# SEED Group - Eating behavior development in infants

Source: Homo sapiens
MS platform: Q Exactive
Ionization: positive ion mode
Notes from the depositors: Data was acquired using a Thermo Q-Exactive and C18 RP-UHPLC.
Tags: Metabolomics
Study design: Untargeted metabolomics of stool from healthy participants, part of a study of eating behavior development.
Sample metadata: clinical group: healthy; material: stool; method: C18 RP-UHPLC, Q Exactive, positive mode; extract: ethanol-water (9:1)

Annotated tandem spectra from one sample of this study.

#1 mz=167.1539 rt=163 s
> 60 %: [150.1276 [C10H16N+ (NH3 lost)] 86.0964 [C5H12N+ (C5H7N lost)] 84.9597]
25–60 %: [167.1541 [C10H19N2+ precursor]]
5–25 %: [120.9807 120.0807 102.9701 94.0650 [C6H8N+ (C4H11N lost)] 84.0808 [C5H10N+ (C5H9N lost)] 82.0652 [C5H8N+ (C5H11N lost)]]
Call: Ion formula C10H19N2+; adduct and structure open.

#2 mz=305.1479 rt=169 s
> 60 %: [164.0705 [C9H10NO2+]]
25–60 %: [182.0810 [C9H12NO3+]]
5–25 %: [138.0912 [C8H12NO+] 136.0756 [C8H10NO+] 124.0756 [C7H10NO+] 86.0964 [C5H12N+] 70.0654 [C4H8N+]]
≤ 5 %: [287.1385 84.0808 72.0810 [C4H10N+]]
Call: Ion formula C16H21N2O4+; adduct and structure open.

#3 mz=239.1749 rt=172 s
> 60 %: [239.1750 [C13H23N2O2+ precursor] 197.1645 [C11H21N2O+ (C2H2O lost)] 180.1381 [C11H18NO+ (C2H5NO lost)]]
25–60 %: [124.0755 [C7H10NO+]]
5–25 %: [221.1647 [C13H21N2O+ (H2O lost)] 86.0964 [C5H12N+] 84.0808 [C5H10N+]]
≤ 5 %: [181.1414 162.1275 89.0596]
Call: Ion formula C13H23N2O2+; adduct and structure open.

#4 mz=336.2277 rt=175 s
> 60 %: [171.1490 [C9H19N2O+]]
25–60 %: [336.2278 [C18H30N3O3+ precursor] 86.0964 [C5H12N+]]
5–25 %: [192.1016 [C11H14NO2+] 128.1068 [C7H14NO+] 120.0807 [C8H10N+] 112.1120 [C7H14N+] 84.0808 [C5H10N+] 72.0810 [C4H10N+] 70.0653 [C4H8N+]]
Call: Tentative composition C18H30N3O3+.

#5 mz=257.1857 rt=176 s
> 60 %: [144.1018 [C7H14NO2+]]
25–60 %: [86.0964 [C5H12N+]]
5–25 %: [257.1859 [C13H25N2O3+ precursor] 234.9513 70.0653 [C4H8N+]]
≤ 5 %: [242.1046 212.1639 194.1535 84.0808 72.0810 [C4H10N+]]
Call: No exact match. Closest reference: H-Ile-Pro-OH, CCC(C)C(N)C(=O)N1CCCC1C(=O)O ([M+H]+ 229.1547), shifted by +28.0313 (+C2H4). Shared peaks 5, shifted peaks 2. Formula C13H24N2O3, [M+H]+. The scaffold is a hypothesis.

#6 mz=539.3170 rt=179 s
> 60 %: [211.1439 [C11H19N2O2+] 183.1490 [C10H19N2O+] 70.0653 [C4H8N+]]
25–60 %: [326.2068 [C16H28N3O4+] 281.1205 [C7H17N6O6+] 280.1172 [C14H18NO5+] 186.1234 [C8H16N3O2+] 116.0704 [C5H10NO2+]]
5–25 %: [86.0964 [C5H12N+] 72.0810 [C4H10N+]]
Call: Ion C25H43N6O7+, likely [M+H]+ of C25H42N6O7; structure open.
Possible structures for C25H42N6O7 [M+H]+ (probability): CCC(C)C(NC(=O)C1CCCN1C(=O)C(NC(=O)C(N)CC(N)=O)C(C)C)C(=O)N1CCCC1C(=O)O (in silico), p=0.08; CC(C)CC(NC(=O)C1CCCN1C(=O)C(NC(=O)C(N)CC(N)=O)C(C)C)C(=O)N1CCCC1C(=O)O (in silico), p=0.05; not listed, p=0.87

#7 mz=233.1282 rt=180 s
> 60 %: [216.1020 [C13H14NO2+ (NH3 lost)]]
25–60 %: [174.0913 [C11H12NO+ (C2H5NO lost)] 159.0916 [C10H11N2+ (C3H6O2 lost)] 121.0647]
5–25 %: [146.0599 [C9H8NO+ (C4H9NO lost)] 144.0808 [C10H10N+ (C3H7NO2 lost)] 143.0729 [C10H9N+•] 132.0807 [C9H10N+] 130.0650 [C9H8N+] 86.0965]
Call: [M+H]+ of C13H16N2O2. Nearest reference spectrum Tryptophan ethyl ester, CCOC(=O)C(N)Cc1c[nH]c2ccccc12; the fit is partial, so an isomer is as likely.

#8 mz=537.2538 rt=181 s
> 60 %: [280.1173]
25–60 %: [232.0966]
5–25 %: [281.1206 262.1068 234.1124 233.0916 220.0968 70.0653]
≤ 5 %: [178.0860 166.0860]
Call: No annotation.
